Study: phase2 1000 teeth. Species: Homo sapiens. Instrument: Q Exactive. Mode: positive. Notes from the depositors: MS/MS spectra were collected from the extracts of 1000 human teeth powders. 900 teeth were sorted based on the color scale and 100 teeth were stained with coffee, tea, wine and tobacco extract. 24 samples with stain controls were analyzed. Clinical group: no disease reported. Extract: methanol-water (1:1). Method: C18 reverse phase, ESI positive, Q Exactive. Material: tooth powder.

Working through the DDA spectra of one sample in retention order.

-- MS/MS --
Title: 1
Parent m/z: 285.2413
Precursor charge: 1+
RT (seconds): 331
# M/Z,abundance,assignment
79.0543,185,C6H7+
81.0699,522,C6H9+
83.0856,365,C6H11+
95.0854,553,C7H11+
97.1011,427,C7H13+
107.0853,249,C8H11+
109.1010,739,C8H13+
111.1167,215,C8H15+
119.0855,157,C9H11+
121.1008,161,C9H13+
123.1165,245,C9H15+
127.1116,1000,C8H15O+
133.1010,259,C10H13+
147.1166,204,C11H15+
231.2103,340,C17H27+
239.2371,171,C16H31O+
249.2201,218,C17H29O+
285.2431,407,precursor
-> Ion formula C17H33O3+; adduct and structure open. Confidence 1.00.

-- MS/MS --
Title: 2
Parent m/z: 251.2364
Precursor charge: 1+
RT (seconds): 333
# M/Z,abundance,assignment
79.0542,101,C6H7+
81.0700,318,C6H9+
83.0492,219,C5H7O+
93.0698,324,C7H9+
95.0852,483,C7H11+
97.0646,77,C6H9O+
97.1010,129,C7H13+
107.0855,87,C8H11+
109.1011,247,C8H13+
121.1008,252,C9H13+
133.0651,107,
135.1164,57,C10H15+
139.1115,900,C9H15O+
149.1325,64,C11H17+
167.1435,104,C11H19O+
233.2268,96,C17H29+
237.0288,72,
251.2367,1000,precursor
-> Ion formula C17H31O+; adduct and structure open. Confidence 0.99.

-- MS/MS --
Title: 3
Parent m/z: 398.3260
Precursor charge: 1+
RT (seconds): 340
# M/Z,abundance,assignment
107.0856,192,C8H11+
118.0860,258,C5H12NO2+
119.0854,1000,C9H11+
133.0645,88,C9H9O+
135.0803,455,C9H11O+
157.1009,103,C12H13+
173.1328,53,C13H17+
177.0907,195,C11H13O2+
183.1165,92,C14H15+
247.1317,111,
352.3207,270,C22H42NO2+
-> Tentative composition C23H44NO4+. Confidence 0.56.

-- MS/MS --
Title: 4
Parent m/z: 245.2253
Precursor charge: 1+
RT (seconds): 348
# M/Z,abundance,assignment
79.0545,109,C6H7+
81.0700,151,C6H9+
91.0541,312,C7H7+
93.0699,159,C7H9+
95.0854,197,C7H11+
105.0698,233,C8H9+
107.0854,99,C8H11+
109.1011,107,C8H13+
119.0854,384,C9H11+
121.1010,163,C9H13+
133.1010,480,C10H13+
135.1164,98,C10H15+
147.1167,257,C11H15+
149.1324,83,C11H17+
161.1323,262,C12H17+
163.1478,80,C12H19+
175.1479,140,C13H19+
245.2260,1000,precursor
-> Ion formula C18H29+; adduct and structure open. Confidence 1.00.

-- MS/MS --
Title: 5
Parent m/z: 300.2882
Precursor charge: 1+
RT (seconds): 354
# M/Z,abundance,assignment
81.0699,1000,C6H9+
82.0732,392,
83.0855,609,C6H11+
95.0854,784,C7H11+
96.0888,288,
97.1011,566,C7H13+
109.1011,524,C8H13+
110.1045,283,
123.1166,426,C9H15+
124.1201,280,
141.1271,551,C9H17O+
142.1306,616,
246.2297,456,
254.2563,266,
264.2400,367,
282.2789,282,C18H36NO+
283.2621,873,C18H35O2+
300.2896,874,precursor
-> Ion formula C18H38NO2+; adduct and structure open. Confidence 0.95.

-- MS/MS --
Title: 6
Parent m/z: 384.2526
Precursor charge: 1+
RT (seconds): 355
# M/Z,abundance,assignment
81.0698,52,C6H9+
86.0967,234,C5H12N+
95.0856,40,
102.0547,51,C4H8NO2+
120.0650,53,C4H10NO3+
123.0435,59,C7H7O2+
123.1167,37,
131.0492,132,C9H7O+
133.0646,181,C9H9O+
135.0439,1000,C8H7O2+
161.0600,54,C10H9O2+
175.0757,39,
187.0742,45,C12H11O2+
189.1270,252,C13H17O+
283.1674,95,
311.1613,44,
343.2218,825,
384.2529,481,precursor
-> guineensine, CC(C)CNC(=O)C=CC=CCCCCCCC=Cc1ccc2c(c1)OCO2 or a close isomer (C24H33NO3, [M+H]+). Class: Benzodioxoles. Confidence 0.94.
Chance of each structure for C24H33NO3 [M+H]+: guineensine, CC(C)CNC(=O)C=CC=CCCCCCCC=Cc1ccc2c(c1)OCO2 0.44; CCC(C)NC(=O)C=CC=CCCCCCCC=Cc1ccc2c(c1)OCO2 0.08; none of these 0.48

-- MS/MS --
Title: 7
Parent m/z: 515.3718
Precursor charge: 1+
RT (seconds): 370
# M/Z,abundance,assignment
95.0854,519,C7H11+
107.0855,441,C8H11+
119.0854,416,C9H11+
121.1011,330,C9H13+
135.1166,424,C10H15+
145.1009,563,C11H13+
159.1167,372,C12H15+
171.1164,458,C13H15+
187.1481,340,C14H19+
189.1634,402,C14H21+
211.1476,605,C16H19+
229.1587,930,C16H21O+
247.1688,394,C16H23O2+
287.1993,357,C19H27O2+
303.2293,409,
419.3299,908,C30H43O+
437.3405,1000,C30H45O2+
455.3501,769,C30H47O3+
-> Ion formula C32H51O5+; adduct and structure open. Class: Prenol lipids. Confidence 1.00.

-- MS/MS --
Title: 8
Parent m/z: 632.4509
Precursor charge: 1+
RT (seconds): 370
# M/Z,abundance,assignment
107.0855,239,C8H11+
121.1008,250,C9H13+
133.1011,254,C10H13+
145.1011,222,C11H13+
159.1164,245,C12H15+
171.1166,220,C13H15+
189.1637,278,C14H21+
191.1790,409,C14H23+
201.1638,248,C15H21+
211.1481,329,C16H19+
215.1429,316,C15H19O+
229.1582,682,C16H21O+
247.1692,301,C16H23O2+
287.2007,259,C19H27O2+
419.3293,992,
437.3409,1000,C30H45O2+
455.3512,743,C30H47O3+
632.4543,787,precursor
-> C37H62NO7+; most likely C37H58O7 as [M+NH4]+. No structure assigned. Confidence 0.97.

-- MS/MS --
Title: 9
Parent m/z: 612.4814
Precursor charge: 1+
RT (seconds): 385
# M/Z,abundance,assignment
81.0700,141,C6H9+
84.0809,82,C5H10N+
95.0854,63,C7H11+
101.0232,43,C4H5O3+
102.0912,378,C5H12NO+
123.1167,251,C9H15+
145.0496,56,C6H9O4+
311.2937,613,C20H39O2+
368.3519,1000,C23H46NO2+
394.3667,41,C25H48NO2+
612.4805,358,precursor
-> Tentative composition C35H66NO7+. Confidence 0.62.

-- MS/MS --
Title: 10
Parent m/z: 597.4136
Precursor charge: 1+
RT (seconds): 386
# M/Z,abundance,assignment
83.0492,884,C5H7O+
95.0853,359,C7H11+
107.0853,335,C8H11+
119.0854,594,C9H11+
135.1168,278,C10H15+
145.1014,465,C11H13+
147.1169,353,C11H15+
159.1169,287,C12H15+
169.1012,359,C13H13+
171.1171,346,C13H15+
183.1163,385,C14H15+
197.1322,621,C15H17+
211.1478,884,C16H19+
229.1585,652,C16H21O+
325.2111,804,
419.3302,945,C30H43O+
437.3411,1000,C30H45O2+
597.4047,340,
-> Ion formula C37H57O6+; adduct and structure open. Confidence 1.00.

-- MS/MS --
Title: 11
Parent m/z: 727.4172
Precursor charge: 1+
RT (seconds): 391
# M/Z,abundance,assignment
131.0492,34,C9H7O+
146.9820,28,
163.0717,10,
171.0410,52,C9H8NaO2+
305.1719,10,
319.2235,58,C18H32NaO3+
333.2036,11,
351.1972,10,
459.3257,28,C32H43O2+
519.3438,207,C32H48NaO4+
543.4947,11,
544.4976,75,
579.3677,38,C36H51O6+
607.3765,90,
659.4247,35,
667.3962,307,C41H56NaO6+
668.4904,74,
727.4183,1000,precursor
-> C43H60NaO8+; most likely C43H60O8 as [M+Na]+. No structure assigned. Class: Prenol lipids. Confidence 0.94.
Chance of each structure for C43H60O8 [M+Na]+: CC(=O)OC1CC(C2CCC34CC23CCC2C3(C)CCC(OC(=O)C=Cc5ccccc5)C(C)(C)C3CC(OC(C)=O)C24C)COC1C(C)(C)O 0.27; CC(=O)OC1CC2C(C)(C)C(OC(=O)C=Cc3ccccc3)CCC2(C)C2CCC34CC3(CCC4C3COC(C(C)(C)OC(C)=O)C(O)C3)C12C (in silico) 0.03; CC(=O)OC1OC(C(OC(C)=O)C(C)(C)O)CC1C1CCC23CC12CCC1C2(C)CCC(OC(=O)C=Cc4ccccc4)C(C)(C)C2CCC13C (in silico) 0.03; none of these 0.67

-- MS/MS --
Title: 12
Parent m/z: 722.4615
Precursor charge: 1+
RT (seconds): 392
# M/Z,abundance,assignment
95.0854,173,C7H11+
103.0539,144,C8H7+
107.0854,174,C8H11+
119.0855,130,C9H11+
121.1011,133,C9H13+
131.0490,1000,C9H7O+
133.1013,139,C10H13+
145.1010,164,C11H13+
157.1014,134,C12H13+
159.1168,137,C12H15+
169.1009,180,C13H13+
183.1163,202,C14H15+
189.1641,146,C14H21+
197.1326,260,C15H17+
211.1479,351,C16H19+
229.1591,323,C16H21O+
419.3299,780,C30H43O+
437.3411,531,C30H45O2+
-> C43H64NO8+; most likely C43H60O8 as [M+NH4]+. No structure assigned. Class: Prenol lipids. Confidence 0.99.

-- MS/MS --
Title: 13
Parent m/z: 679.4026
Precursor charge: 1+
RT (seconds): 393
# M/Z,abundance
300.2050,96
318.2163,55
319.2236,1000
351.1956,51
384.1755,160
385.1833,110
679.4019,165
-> No confident match or formula.

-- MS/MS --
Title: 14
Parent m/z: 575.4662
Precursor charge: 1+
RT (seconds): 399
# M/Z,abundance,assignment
81.0699,1000,C6H9+
83.0855,115,C6H11+
91.0541,113,C7H7+
93.0698,173,C7H9+
95.0854,743,C7H11+
105.0698,203,C8H9+
107.0854,198,C8H11+
109.1011,304,C8H13+
119.0854,232,C9H11+
121.1010,263,C9H13+
123.1166,370,C9H15+
135.1165,106,C10H15+
137.1324,159,C10H17+
147.1166,567,C11H15+
165.1272,236,C11H17O+
279.2314,327,C18H31O2+
557.4548,164,C36H61O4+
575.4702,386,precursor
-> Tentative composition C36H63O5+. Confidence 0.78.

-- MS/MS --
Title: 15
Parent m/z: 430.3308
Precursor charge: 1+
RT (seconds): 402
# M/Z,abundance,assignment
90.9765,178,
120.0806,1000,C8H10N+
158.9639,143,
166.0861,541,C9H12NO2+
226.9518,102,
-> C27H44NO3+; most likely C27H43NO3 as [M+H]+. No structure assigned. Confidence 0.96.

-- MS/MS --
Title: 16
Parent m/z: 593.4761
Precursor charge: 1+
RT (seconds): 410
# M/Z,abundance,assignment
79.0544,249,C6H7+
81.0699,1000,C6H9+
83.0855,232,C6H11+
93.0698,366,C7H9+
95.0854,975,C7H11+
97.1008,208,C7H13+
107.0856,324,C8H11+
109.1012,491,C8H13+
119.0855,291,C9H11+
121.1012,346,C9H13+
123.1164,216,C9H15+
133.1012,224,C10H13+
135.1165,317,C10H15+
149.1323,212,C11H17+
161.1323,194,C12H17+
277.2156,329,C18H29O2+
279.2320,211,C18H31O2+
557.4573,551,C36H61O4+
-> C36H65O6+; most likely C36H64O6 as [M+H]+. No structure assigned. Confidence 0.77.

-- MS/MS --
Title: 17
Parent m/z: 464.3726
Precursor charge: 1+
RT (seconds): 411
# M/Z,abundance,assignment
81.0699,331,C6H9+
93.0698,173,C7H9+
95.0854,286,C7H11+
97.1011,102,C7H13+
107.0854,89,C8H11+
109.0646,153,C7H9O+
109.1011,143,C8H13+
121.1010,362,C9H13+
123.1166,111,C9H15+
139.1115,399,C9H15O+
149.0960,433,C10H13O+
163.1115,169,C11H15O+
203.1273,261,C10H19O4+
247.2052,422,C17H27O+
261.2208,194,C18H29O+
279.2312,1000,C18H31O2+
297.2419,146,C18H33O3+
429.3355,95,C28H45O3+
-> Ion formula C28H50NO4+; adduct and structure open. Confidence 0.97.

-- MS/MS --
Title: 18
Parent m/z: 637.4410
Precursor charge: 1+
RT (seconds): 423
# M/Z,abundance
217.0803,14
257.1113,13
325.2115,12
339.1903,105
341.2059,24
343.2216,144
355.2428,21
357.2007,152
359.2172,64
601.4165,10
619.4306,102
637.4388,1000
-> Unassigned.

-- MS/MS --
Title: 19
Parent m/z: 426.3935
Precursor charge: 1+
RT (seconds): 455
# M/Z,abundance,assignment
81.0700,102,C6H9+
83.0856,198,C6H11+
95.0854,157,C7H11+
97.0644,36,
97.1010,202,C7H13+
100.0756,53,C5H10NO+
109.1011,174,C8H13+
111.0802,41,C7H11O+
111.1169,108,C8H15+
114.0915,48,C6H12NO+
121.1010,175,C9H13+
125.0958,36,
128.1069,39,
135.1167,131,C10H15+
191.1791,245,C14H23+
209.1899,609,C14H25O+
226.2164,1000,C14H28NO+
244.2269,214,C14H30NO2+
-> C26H52NO3+; most likely C26H51NO3 as [M+H]+. No structure assigned. Class: Fatty Acyls. Confidence 0.98.
Chance of each structure for C26H51NO3 [M+H]+: [(3R)-1-amino-1-oxotetradecan-3-yl] dodecanoate, CCCCCCCCCCCC(=O)OC(CCCCCCCCCCC)CC(N)=O 0.43; none of these 0.57

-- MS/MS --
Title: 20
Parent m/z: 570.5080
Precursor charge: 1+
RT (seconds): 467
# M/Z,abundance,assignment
81.0699,179,C6H9+
83.0855,154,C6H11+
85.1011,129,C6H13+
95.0854,167,C7H11+
97.1011,190,C7H13+
109.1011,120,C8H13+
111.1166,125,C8H15+
113.0960,212,C7H13O+
121.1011,76,C9H13+
123.1165,113,C9H15+
133.1010,77,C10H13+
141.1272,130,C9H17O+
217.1949,109,C16H25+
235.2052,110,C16H27O+
245.2257,80,C18H29+
263.2364,99,C18H31O+
271.2261,1000,C16H31O3+
299.2572,596,C18H35O3+
-> C34H68NO5+; most likely C34H64O5 as [M+NH4]+. No structure assigned. Class: Glycerolipids. Confidence 0.99.

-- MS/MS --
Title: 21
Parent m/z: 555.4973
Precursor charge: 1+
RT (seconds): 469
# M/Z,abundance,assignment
81.0698,448,C6H9+
83.0854,455,C6H11+
95.0855,539,C7H11+
97.1010,434,C7H13+
107.0854,263,C8H11+
109.1012,313,C8H13+
111.1169,248,C8H15+
121.1008,475,C9H13+
135.1164,477,C10H15+
149.1319,399,C11H17+
163.1482,360,C12H19+
219.2101,600,C16H27+
237.2209,1000,C16H29O+
247.2424,290,C18H31+
255.2315,592,C16H31O2+
265.2517,775,C18H33O+
283.2624,416,C18H35O2+
501.4658,341,C34H61O2+
-> C34H67O5+; most likely C34H66O5 as [M+H]+. No structure assigned. Class: Fatty Acyls. Confidence 0.95.

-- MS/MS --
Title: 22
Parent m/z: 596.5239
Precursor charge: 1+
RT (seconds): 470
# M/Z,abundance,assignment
81.0699,741,C6H9+
83.0856,550,C6H11+
95.0854,753,C7H11+
97.1011,738,C7H13+
107.0854,307,C8H11+
109.1011,531,C8H13+
111.1166,289,C8H15+
121.1011,328,C9H13+
123.1166,401,C9H15+
133.1010,318,C10H13+
135.1167,248,C10H15+
141.1271,363,C9H17O+
147.1167,274,C11H15+
245.2258,387,C18H29+
261.2208,290,C18H29O+
263.2363,351,C18H31O+
279.2314,768,C18H31O2+
299.2574,1000,C18H35O3+
-> C36H70NO5+; most likely C36H66O5 as [M+NH4]+. No structure assigned. Confidence 0.78.
Chance of each structure for C36H66O5 [M+NH4]+: CCCCCC=CCC(CCCCCCCCC(=O)O)OC(CC=CCCCCC)CCCCCCCCC(=O)O 0.08; CCCCCCC(O)CC=CCCCCCCCC(=O)OC(CC=CCCCCCCCC(=O)O)CCCCCC 0.06; 13-[(Z)-13-hydroxyoctadec-9-enoyl]oxyoctadec-9-enoic acid, CCCCCC(O)CCC=CCCCCCCCC(=O)OC(CCC=CCCCCCCCC(=O)O)CCCCC 0.03; none of these 0.83

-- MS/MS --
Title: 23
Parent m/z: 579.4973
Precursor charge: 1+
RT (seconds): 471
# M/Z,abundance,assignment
81.0700,839,C6H9+
83.0856,853,C6H11+
95.0854,741,C7H11+
97.1011,860,C7H13+
107.0853,347,C8H11+
109.1010,607,C8H13+
111.1166,427,C8H15+
119.0857,316,C9H11+
121.1010,307,C9H13+
123.1166,441,C9H15+
133.1010,416,C10H13+
141.1273,417,C9H17O+
147.1168,389,C11H15+
175.1478,247,C13H19+
245.2259,592,C18H29+
253.2522,257,C17H33O+
263.2368,494,C18H31O+
299.2573,1000,C18H35O3+
-> Tentative composition C36H67O5+. This ion alone may not settle the call. Confidence 0.88.

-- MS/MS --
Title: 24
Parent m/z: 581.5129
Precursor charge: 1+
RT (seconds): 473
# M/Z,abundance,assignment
81.0699,664,C6H9+
83.0855,939,C6H11+
95.0854,722,C7H11+
97.1011,1000,C7H13+
107.0854,330,C8H11+
109.1010,546,C8H13+
111.1166,491,C8H15+
119.0854,300,C9H11+
121.1010,405,C9H13+
123.1167,318,C9H15+
133.1009,349,C10H13+
135.1167,355,C10H15+
147.1167,377,C11H15+
149.1322,312,C11H17+
161.1321,343,C12H17+
163.1478,316,C12H19+
245.2261,582,C18H29+
263.2363,535,C18H31O+
-> Tentative composition C36H69O5+. Confidence 0.72.

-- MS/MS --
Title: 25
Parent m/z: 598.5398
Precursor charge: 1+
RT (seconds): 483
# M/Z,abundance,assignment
81.0700,288,C6H9+
83.0856,235,C6H11+
95.0854,202,C7H11+
97.1011,285,C7H13+
107.0854,110,C8H11+
109.1011,158,C8H13+
111.1167,167,C8H15+
121.1011,83,C9H13+
123.1167,205,C9H15+
133.1010,96,C10H13+
141.1272,364,C9H17O+
147.1167,83,C11H15+
161.1325,78,C12H17+
245.2261,245,C18H29+
253.2523,138,C17H33O+
263.2365,247,C18H31O+
281.2469,136,C18H33O2+
299.2574,1000,C18H35O3+
-> C36H72NO5+; most likely C36H68O5 as [M+NH4]+. No structure assigned. Confidence 0.88.

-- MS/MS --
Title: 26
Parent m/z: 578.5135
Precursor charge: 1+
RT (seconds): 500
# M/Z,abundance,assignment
81.0700,1000,C6H9+
83.0856,964,C6H11+
95.0855,913,C7H11+
97.1011,902,C7H13+
107.0855,304,C8H11+
109.1012,701,C8H13+
111.1166,474,C8H15+
119.0853,306,C9H11+
121.1011,274,C9H13+
123.1170,355,C9H15+
133.1008,469,C10H13+
135.1168,316,C10H15+
147.1169,408,C11H15+
161.1321,366,C12H17+
175.1475,323,C13H19+
189.1636,253,C14H21+
245.2255,658,C18H29+
263.2365,570,C18H31O+
-> Tentative composition C36H68NO4+. Confidence 0.59.
Chance of each structure for C36H64O4 [M+NH4]+: 12-[(9Z,12Z)-octadeca-9,12-dienoyl]oxyoctadec-9-enoic acid, CCCCCC=CCC=CCCCCCCCC(=O)OC(CC=CCCCCCCCC(=O)O)CCCCCC 0.11; CCCCCC=CCC=CCCCCCCCC(=O)OC(=O)CCCCCCCC=CCC(O)CCCCCC 0.06; FAHFA 36:3, CCCCCC=CCC=CCCCCCCCC(=O)OC(C=CCCCCCCCC)CCCCCCC(=O)O 0.03; none of these 0.80

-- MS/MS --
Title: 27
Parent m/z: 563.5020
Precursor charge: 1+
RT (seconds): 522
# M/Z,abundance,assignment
81.0700,838,C6H9+
83.0855,1000,C6H11+
93.0699,314,C7H9+
95.0855,898,C7H11+
97.1011,809,C7H13+
107.0854,312,C8H11+
109.1011,602,C8H13+
111.1167,366,C8H15+
119.0855,368,C9H11+
121.1010,421,C9H13+
123.1167,326,C9H15+
133.1010,355,C10H13+
135.1166,386,C10H15+
147.1167,371,C11H15+
149.1326,301,C11H17+
161.1323,423,C12H17+
245.2262,605,C18H29+
263.2363,560,C18H31O+
-> Tentative composition C36H67O4+. Confidence 0.80.

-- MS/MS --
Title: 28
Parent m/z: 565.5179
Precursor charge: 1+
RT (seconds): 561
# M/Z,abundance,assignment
81.0699,807,C6H9+
83.0855,758,C6H11+
85.1011,312,C6H13+
93.0698,273,C7H9+
95.0855,746,C7H11+
97.1012,565,C7H13+
107.0854,275,C8H11+
109.1010,583,C8H13+
111.1165,274,C8H15+
121.1010,653,C9H13+
135.1164,528,C10H15+
139.1112,255,C9H15O+
149.1325,410,C11H17+
163.1483,313,C12H19+
247.2419,561,C18H31+
265.2518,1000,C18H33O+
282.2791,243,
310.3099,222,
-> Ion formula C36H69O4+; adduct and structure open. Class: Fatty Acyls. Confidence 1.00.

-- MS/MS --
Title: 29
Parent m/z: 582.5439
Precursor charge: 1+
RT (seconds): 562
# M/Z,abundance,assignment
81.0700,100,C6H9+
83.0856,107,C6H11+
85.1011,46,C6H13+
95.0854,110,C7H11+
97.1012,83,C7H13+
109.1010,68,C8H13+
111.1165,43,C8H15+
121.1009,87,C9H13+
135.1162,111,C10H15+
149.1322,67,C11H17+
247.2412,129,C18H31+
265.2520,209,C18H33O+
281.2942,279,
282.2784,1000,C18H36NO+
283.2619,53,C18H35O2+
299.3049,164,
529.4969,42,C36H65O2+
537.5350,167,
-> Ion formula C36H72NO4+; adduct and structure open. Class: Fatty Acyls. Confidence 0.92.
